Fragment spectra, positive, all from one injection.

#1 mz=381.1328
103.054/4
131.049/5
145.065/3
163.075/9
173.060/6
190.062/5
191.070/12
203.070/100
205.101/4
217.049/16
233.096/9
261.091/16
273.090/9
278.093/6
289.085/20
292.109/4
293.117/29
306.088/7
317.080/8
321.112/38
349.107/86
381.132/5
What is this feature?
The ion is C22H21O6+. Observed at 5.0 min.

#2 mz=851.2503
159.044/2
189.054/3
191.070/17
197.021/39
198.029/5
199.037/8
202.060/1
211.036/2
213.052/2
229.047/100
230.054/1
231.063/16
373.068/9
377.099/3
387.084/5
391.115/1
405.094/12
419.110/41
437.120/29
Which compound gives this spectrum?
The ion is C44H44NaO16+. Likely class: Tetralins. Observed at 5.0 min.

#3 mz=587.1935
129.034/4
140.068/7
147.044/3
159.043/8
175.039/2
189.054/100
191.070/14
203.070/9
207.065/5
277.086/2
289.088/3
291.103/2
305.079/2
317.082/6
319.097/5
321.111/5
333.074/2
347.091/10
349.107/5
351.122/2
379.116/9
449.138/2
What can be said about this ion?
Not annotated. Observed at 5.1 min.

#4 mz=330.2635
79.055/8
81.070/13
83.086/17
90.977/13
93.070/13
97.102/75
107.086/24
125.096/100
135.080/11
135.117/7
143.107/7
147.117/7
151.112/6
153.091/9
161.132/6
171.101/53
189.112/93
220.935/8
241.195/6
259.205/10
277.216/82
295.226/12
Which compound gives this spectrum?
Assigned ions: 277.216 C18H29O2+, 189.112 C9H17O4+, 125.096 C8H13O+, 97.102 C7H13+. Ion C18H36NO4+, likely [M+NH4]+ of C18H32O4; structure open. Observed at 5.1 min.

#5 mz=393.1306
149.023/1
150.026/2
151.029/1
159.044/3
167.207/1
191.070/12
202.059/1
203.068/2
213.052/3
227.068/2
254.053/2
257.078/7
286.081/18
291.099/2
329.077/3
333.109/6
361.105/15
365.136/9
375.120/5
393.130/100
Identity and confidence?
Peaks explained: 361.105 C20H18NaO5+, 191.070 C11H11O3+. Ion C21H22NaO6+, likely [M+Na]+ of C21H22O6; structure open. Observed at 5.3 min.

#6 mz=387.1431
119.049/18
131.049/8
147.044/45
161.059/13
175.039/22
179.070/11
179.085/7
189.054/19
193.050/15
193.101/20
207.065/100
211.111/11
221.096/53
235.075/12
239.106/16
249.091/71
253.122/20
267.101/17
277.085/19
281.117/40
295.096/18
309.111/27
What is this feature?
Fragments: 249.091 C17H13O2+, 207.065 C11H11O4+. Ion C21H23O7+, likely [M+H]+ of C21H22O7; structure open. Observed at 5.3 min.

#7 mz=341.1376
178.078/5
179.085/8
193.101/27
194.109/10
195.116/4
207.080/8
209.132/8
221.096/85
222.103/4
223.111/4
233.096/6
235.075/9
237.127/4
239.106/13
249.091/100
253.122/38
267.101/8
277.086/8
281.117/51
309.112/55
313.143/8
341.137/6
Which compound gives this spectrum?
The ion is C20H21O5+. Observed at 5.3 min.

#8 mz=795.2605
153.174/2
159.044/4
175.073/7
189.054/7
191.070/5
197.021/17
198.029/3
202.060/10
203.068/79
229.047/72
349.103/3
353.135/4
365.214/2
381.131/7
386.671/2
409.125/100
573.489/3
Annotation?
Assigned ions: 409.125 C21H22NaO7+, 203.068 C10H12NaO3+. The ion is C42H44NaO14+. Observed at 5.3 min.

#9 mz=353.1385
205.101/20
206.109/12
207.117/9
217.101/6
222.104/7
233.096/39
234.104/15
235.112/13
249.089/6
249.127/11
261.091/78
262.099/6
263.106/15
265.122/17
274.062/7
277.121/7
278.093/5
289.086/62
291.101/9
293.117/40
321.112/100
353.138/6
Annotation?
The ion is C21H21O5+. Observed at 5.3 min.

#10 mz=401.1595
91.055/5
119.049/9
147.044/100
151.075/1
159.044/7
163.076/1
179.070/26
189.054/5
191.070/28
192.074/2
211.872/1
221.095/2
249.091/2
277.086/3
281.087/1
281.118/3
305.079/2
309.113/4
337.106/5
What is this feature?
Formula only (level 4): C22H24O7, [M+H]+. Observed at 5.3 min.

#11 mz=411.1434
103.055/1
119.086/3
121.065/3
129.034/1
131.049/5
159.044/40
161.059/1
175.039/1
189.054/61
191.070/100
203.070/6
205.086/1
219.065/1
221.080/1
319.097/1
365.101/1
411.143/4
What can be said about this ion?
The ion is C23H23O7+. This ion alone may not settle the call. Observed at 5.3 min.

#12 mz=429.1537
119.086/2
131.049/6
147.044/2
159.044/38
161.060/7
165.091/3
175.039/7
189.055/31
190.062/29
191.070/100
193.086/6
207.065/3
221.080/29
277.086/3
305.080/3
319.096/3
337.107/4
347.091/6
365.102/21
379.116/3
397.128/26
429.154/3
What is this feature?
Ion C23H25O8+, likely [M+H]+ of C23H24O8; structure open. Observed at 5.3 min.
Chance of each structure for C23H24O8 [M+H]+: COC(=O)C=Cc1ccc(OCOc2ccc(C=CC(=O)OC)cc2OC)c(OC)c1, p=0.18 | COC(=O)C=Cc1cc(OC)c2c(c1)C(C(=O)OC)C(c1ccc(OC)c(OC)c1)O2, p=0.07 | other, p=0.75

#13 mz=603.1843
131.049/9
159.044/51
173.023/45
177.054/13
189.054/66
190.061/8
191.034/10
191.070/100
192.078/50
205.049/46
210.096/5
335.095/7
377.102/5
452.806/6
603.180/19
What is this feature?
No confident match or formula. Observed at 5.4 min.

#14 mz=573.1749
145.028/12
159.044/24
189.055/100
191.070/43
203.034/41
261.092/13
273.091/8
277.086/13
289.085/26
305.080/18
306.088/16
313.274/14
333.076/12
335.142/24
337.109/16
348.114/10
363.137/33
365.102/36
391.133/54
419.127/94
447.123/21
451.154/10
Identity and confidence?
Unknown. Observed at 5.4 min.

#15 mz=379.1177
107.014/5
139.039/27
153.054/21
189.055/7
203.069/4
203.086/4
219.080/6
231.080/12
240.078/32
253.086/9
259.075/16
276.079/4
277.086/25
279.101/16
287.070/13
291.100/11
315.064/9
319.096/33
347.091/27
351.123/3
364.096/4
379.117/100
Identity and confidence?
The ion is C22H19O6+. Observed at 5.4 min.

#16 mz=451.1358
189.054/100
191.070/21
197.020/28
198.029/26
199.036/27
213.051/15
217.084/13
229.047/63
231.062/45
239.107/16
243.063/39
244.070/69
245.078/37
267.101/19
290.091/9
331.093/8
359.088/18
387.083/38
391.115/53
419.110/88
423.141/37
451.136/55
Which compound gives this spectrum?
Peaks explained: 419.110 C22H20NaO7+, 391.115 C21H20NaO6+, 229.047 C11H10NaO4+, 189.054 C11H9O3+. Ion C23H24NaO8+, likely [M+Na]+ of C23H24O8; structure open. Observed at 5.4 min.

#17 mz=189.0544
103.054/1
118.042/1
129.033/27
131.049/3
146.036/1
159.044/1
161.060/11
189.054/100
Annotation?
The ion is C11H9O3+. Observed at 5.5 min.

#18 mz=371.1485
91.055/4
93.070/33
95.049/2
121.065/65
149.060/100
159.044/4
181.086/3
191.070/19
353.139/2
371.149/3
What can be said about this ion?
The ion is C21H23O6+. Observed at 5.6 min.

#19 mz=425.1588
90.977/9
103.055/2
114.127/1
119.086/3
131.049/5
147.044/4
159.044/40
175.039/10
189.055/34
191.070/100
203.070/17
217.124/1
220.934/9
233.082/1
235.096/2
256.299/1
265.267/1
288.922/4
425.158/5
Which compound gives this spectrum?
Ion formula probably C24H25O7+. Observed at 5.7 min.
Chance of each structure for C24H24O7 [M+H]+: COc1ccc(C=CC(=O)C(=CO)C(=O)C=Cc2ccc(OC)c(OC)c2)cc1OC, p=0.10 | COc1ccc(C=CC(=O)C(C=O)C(=O)C=Cc2ccc(OC)c(OC)c2)cc1OC, p=0.03 | other, p=0.87

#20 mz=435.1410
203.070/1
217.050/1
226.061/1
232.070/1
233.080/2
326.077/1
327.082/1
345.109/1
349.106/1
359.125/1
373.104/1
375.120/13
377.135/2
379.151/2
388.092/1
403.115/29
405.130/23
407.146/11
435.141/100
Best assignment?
Main product ions: 405.130 C22H22NaO6+, 403.115 C22H20NaO6+. Ion C23H24NaO7+, likely [M+Na]+ of C23H24O7; structure open. Observed at 5.7 min.

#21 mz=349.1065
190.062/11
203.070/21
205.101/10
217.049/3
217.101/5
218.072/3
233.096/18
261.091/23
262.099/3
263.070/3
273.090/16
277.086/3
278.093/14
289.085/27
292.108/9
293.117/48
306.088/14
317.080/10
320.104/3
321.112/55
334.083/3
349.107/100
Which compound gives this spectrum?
Ion C21H17O5+, likely [M+H]+ of C21H16O5; structure open. Observed at 5.7 min.

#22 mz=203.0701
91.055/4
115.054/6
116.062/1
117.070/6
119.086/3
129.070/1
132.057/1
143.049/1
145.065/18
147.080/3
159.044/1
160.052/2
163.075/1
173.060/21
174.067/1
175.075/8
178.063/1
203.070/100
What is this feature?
The ion is C12H11O3+. Observed at 5.7 min.

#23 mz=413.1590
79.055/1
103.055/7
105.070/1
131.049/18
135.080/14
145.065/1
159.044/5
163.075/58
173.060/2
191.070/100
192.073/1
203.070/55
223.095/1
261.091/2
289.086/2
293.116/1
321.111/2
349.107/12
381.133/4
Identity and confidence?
Assigned ions: 203.070 C12H11O3+, 191.070 C11H11O3+, 163.075 C10H11O2+, 131.049 C9H7O+. Ion formula probably C23H25O7+. Observed at 5.7 min.

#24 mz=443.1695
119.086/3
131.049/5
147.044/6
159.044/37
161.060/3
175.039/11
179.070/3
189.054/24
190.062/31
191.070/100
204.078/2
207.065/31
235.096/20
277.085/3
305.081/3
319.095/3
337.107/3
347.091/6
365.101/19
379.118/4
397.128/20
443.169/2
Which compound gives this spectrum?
Ion C24H27O8+, likely [M+H]+ of C24H26O8; structure open. Observed at 5.7 min.

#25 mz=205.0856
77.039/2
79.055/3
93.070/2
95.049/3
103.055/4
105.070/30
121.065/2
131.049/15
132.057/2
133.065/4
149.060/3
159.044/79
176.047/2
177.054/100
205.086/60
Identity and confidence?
Fragments: 177.054 C10H9O3+, 159.044 C10H7O2+, 131.049 C9H7O+, 105.070 C8H9+. The ion is C12H13O3+. Likely class: Benzofurans. Observed at 5.7 min.

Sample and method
Species: Stachytarpheta cayennensis
Acquired on: Q Exactive
Sample metadata: method: C18 reverse phase, positive mode, Q Exactive; material: plant; extract: methanol-water (4:1); latitude and longitude as deposited: 21.59 N, 157.96 W
Study: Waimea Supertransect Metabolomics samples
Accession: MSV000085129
